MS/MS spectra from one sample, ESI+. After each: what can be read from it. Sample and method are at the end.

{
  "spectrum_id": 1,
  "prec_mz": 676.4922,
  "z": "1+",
  "data": [[184.0741, 53, "C5H15NO4P+"], [211.2058, 8, "C14H27O+"], [213.1685, 10], [217.0998, 11], [219.2151, 12], [225.2178, 13], [226.2290, 11], [237.2245, 11], [239.2442, 11], [264.1188, 13], [294.2764, 12], [317.2137, 11, "C23H27N+•"], [325.2791, 10], [333.3324, 9], [339.2877, 8, "C21H39O3+"], [341.1740, 9, "C21H25O4+"], [352.1497, 14], [353.3011, 8], [368.0886, 10], [369.2403, 9], [375.2057, 9], [377.3290, 9], [393.2626, 10], [535.4736, 100, "C34H63O4+"], [536.3854, 8], [536.4717, 37], [554.1334, 9], [575.4879, 11], [577.5181, 11], [596.1682, 9], [610.2551, 9], [638.3883, 11], [641.3898, 9], [645.4411, 13], [654.2769, 10], [673.2780, 10]]
}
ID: Composition C36H71NO8P+; not identified further. Class: Glycerophospholipids. Retention time: 7.3 min.

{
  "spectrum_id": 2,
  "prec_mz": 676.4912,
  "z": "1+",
  "data": [[184.0750, 16, "C12H10NO+"], [185.1348, 11], [219.0990, 10], [219.2120, 9], [221.1465, 8], [225.2209, 8, "C15H29O+"], [235.1718, 8], [237.2248, 13], [247.1342, 10], [253.1834, 8], [299.1706, 7], [345.1610, 9, "C20H26O3P+"], [380.2292, 10], [397.2076, 9], [427.2362, 9], [433.1407, 8], [437.1952, 9], [442.2328, 8], [461.4343, 7, "C31H57O2+"], [482.3891, 9], [534.3216, 11], [535.4719, 100, "C34H63O4+"], [536.5186, 7], [551.1642, 10], [552.1328, 10], [556.2895, 10], [570.2037, 9], [596.1523, 20], [597.1462, 10], [601.3414, 7], [605.2462, 8], [615.1597, 13], [628.1655, 10], [634.0223, 7], [660.5353, 10], [673.4445, 7]]
}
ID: Composition C36H71NO8P+; not identified further. Class: Glycerophospholipids. Retention time: 7.3 min.

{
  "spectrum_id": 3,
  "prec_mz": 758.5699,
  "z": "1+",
  "data": [[184.0723, 100, "C5H15NO4P+"], [192.1886, 6], [195.0056, 8, "C5H8O6P+"], [209.1595, 5], [216.0790, 6, "C9H15NO3P+"], [223.1437, 6], [245.2333, 5], [265.2500, 7], [290.2133, 6], [301.1075, 6, "C17H17O5+"], [301.1313, 6], [308.3168, 6], [309.3107, 6], [339.2865, 6], [349.1956, 5], [385.3355, 5], [386.2377, 5], [390.1242, 5], [437.2206, 6], [465.3368, 6], [496.3318, 8], [497.3822, 5], [549.5218, 6, "C36H69O3+"], [563.4957, 5], [575.5045, 5, "C37H67O4+"], [589.5195, 13, "C38H69O4+"], [603.5336, 12, "C39H71O4+"], [603.5839, 5], [604.5397, 10, "C35H75NO4P+"], [617.5494, 90, "C40H73O4+"], [618.5580, 41, "C36H77NO4P+"], [619.5625, 17], [620.5529, 7], [717.4393, 6], [739.4833, 5], [758.5674, 8, "C42H81NO8P+ precursor"]]
}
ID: Composition C42H81NO8P+; not identified further. Class: Glycerophospholipids. Retention time: 7.5 min.

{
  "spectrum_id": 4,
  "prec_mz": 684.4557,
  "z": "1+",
  "data": [[224.1414, 13, "C13H20O3+•"], [238.2134, 22], [245.1902, 13, "C17H25O+"], [266.2110, 60, "C16H28NO2+"], [267.2144, 31], [269.1899, 13, "C19H25O+"], [270.1465, 42], [284.2235, 48, "C19H28N2+•"], [285.2334, 13, "C19H29N2+"], [288.1540, 16, "C12H22N3O5+"], [307.2475, 18], [325.2462, 18, "C16H31N5O2+•"], [326.2487, 15, "C22H32NO+"], [327.2533, 12], [335.2335, 44, "C19H31N2O3+"], [336.2313, 16, "C23H30NO+"], [344.1953, 16, "C19H26N3O3+"], [349.2821, 11], [351.3074, 17], [353.2433, 51, "C19H33N2O4+"], [354.2502, 22, "C17H32N5O3+"], [383.2567, 13], [394.2676, 17], [397.3030, 23, "C17H41N4O6+"], [404.2594, 21], [412.2805, 14, "C21H38N3O5+"], [422.2658, 100], [423.2656, 24], [440.2781, 65, "C24H40O7+•"], [441.2770, 29], [457.3002, 13, "C22H41N4O6+"], [458.2835, 15], [525.3597, 15], [535.3364, 13, "C29H47N2O7+"], [536.3459, 12], [681.4678, 14]]
}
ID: C34H62N5O9+; most likely C34H61N5O9 as [M+H]+. No structure assigned. Class: Peptidomimetics. Retention time: 7.3 min.

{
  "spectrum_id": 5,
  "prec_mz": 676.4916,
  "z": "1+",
  "data": [[175.0370, 4, "C3H12O6P+"], [177.1270, 4], [184.0756, 15, "C12H10NO+"], [187.1134, 4], [192.1301, 4], [201.1545, 4], [219.2167, 5], [229.1056, 6], [238.2312, 5], [265.2503, 5], [268.2672, 4], [269.1912, 3], [280.2694, 5], [283.2787, 4], [297.2372, 4], [313.2943, 5], [336.1842, 4], [343.2644, 4], [377.2059, 5], [379.3335, 7, "C21H48O3P+"], [395.2251, 4], [527.2315, 5], [528.2314, 5], [535.4738, 100, "C34H63O4+"], [536.4720, 49], [537.2827, 4], [537.4760, 8], [539.3834, 4], [575.4970, 8], [577.5308, 6], [628.6895, 4], [637.3884, 5], [637.4356, 5], [641.3510, 4], [673.4527, 4], [673.4938, 4]]
}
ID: Composition C36H71NO8P+; not identified further. Class: Glycerophospholipids. Retention time: 7.8 min.

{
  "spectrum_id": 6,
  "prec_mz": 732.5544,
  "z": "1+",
  "data": [[181.1015, 6, "C14H13+"], [183.1784, 5], [184.0695, 4], [211.1478, 5, "C16H19+"], [215.1429, 7, "C15H19O+"], [223.1386, 5], [225.1220, 5], [227.0772, 5], [263.2370, 4], [277.1479, 7], [279.2482, 6], [281.2640, 6], [282.2757, 5], [313.2793, 9], [315.2723, 5], [322.3086, 7, "C21H40NO+"], [327.2193, 5], [454.3021, 4], [563.5065, 10], [575.5323, 4], [578.5176, 7], [589.5635, 4], [591.0474, 5], [591.5326, 100, "C38H71O4+"], [592.5391, 36], [593.5496, 14, "C38H73O4+"], [607.4043, 5], [633.5534, 5], [655.2664, 6], [657.4014, 5], [657.4317, 4], [669.3833, 5], [687.4586, 4], [695.4531, 4], [699.0629, 5], [729.4037, 5]]
}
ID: Fragments are those of a phosphatidylethanolamine. Mass fits PE 35:1, C40H78NO8P, as [M+H]+. Only the total of carbons and double bonds is known. Retention time: 7.4 min.

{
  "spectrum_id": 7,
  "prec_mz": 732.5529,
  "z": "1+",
  "data": [[184.0780, 8], [185.9902, 6], [193.1959, 6, "C14H25+"], [229.1409, 5], [255.1310, 5], [279.2774, 5], [281.2773, 5], [293.2412, 5], [301.2093, 5], [311.2201, 6, "C18H31O4+"], [321.1591, 5], [321.2408, 4, "C20H33O3+"], [353.3033, 5, "C22H41O3+"], [357.2416, 5, "C23H33O3+"], [363.0291, 5], [385.2278, 5], [391.1740, 5], [399.1940, 5], [403.2428, 5], [430.2620, 5], [437.2881, 5], [447.0646, 6], [516.2314, 5], [535.4649, 4], [543.3372, 5], [563.5113, 10], [589.5169, 9, "C38H69O4+"], [590.5302, 6], [591.5320, 100, "C38H71O4+"], [592.2450, 5], [592.5472, 33], [593.5300, 7], [663.4596, 6], [664.6351, 5], [669.2487, 5], [697.5092, 5]]
}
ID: Composition C40H79NO8P+; not identified further. Class: Glycerophospholipids. Retention time: 7.4 min.

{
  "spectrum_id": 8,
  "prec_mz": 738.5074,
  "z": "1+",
  "data": [[177.0630, 16], [185.0839, 17, "C12H11NO+•"], [208.1361, 18], [221.2316, 14], [243.1317, 16], [279.2318, 16, "C18H31O2+"], [307.0947, 20], [313.2130, 17, "C14H34O5P+"], [321.0665, 14, "C19H14O3P+"], [360.9008, 14], [437.2621, 16], [460.9556, 14], [472.2434, 13, "C23H39NO7P+"], [493.2105, 17], [516.3141, 14], [524.2968, 21], [528.1567, 16], [563.5010, 53, "C36H67O4+"], [564.5048, 31], [565.5157, 16], [571.1946, 16], [575.5036, 100, "C37H67O4+"], [581.2325, 22], [583.3068, 14], [596.3390, 13], [597.4833, 40], [599.4903, 29], [609.2451, 14], [622.7269, 14], [630.9642, 15], [682.2942, 15], [696.4531, 19], [703.5576, 19], [734.4425, 14], [735.4681, 13], [735.5033, 13]]
}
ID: Lipid: PE 36:5 (C41H72NO8P, [M+H]+). Retention time: 7.0 min.

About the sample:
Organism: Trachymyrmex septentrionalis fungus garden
Acquired on: maXis
Sample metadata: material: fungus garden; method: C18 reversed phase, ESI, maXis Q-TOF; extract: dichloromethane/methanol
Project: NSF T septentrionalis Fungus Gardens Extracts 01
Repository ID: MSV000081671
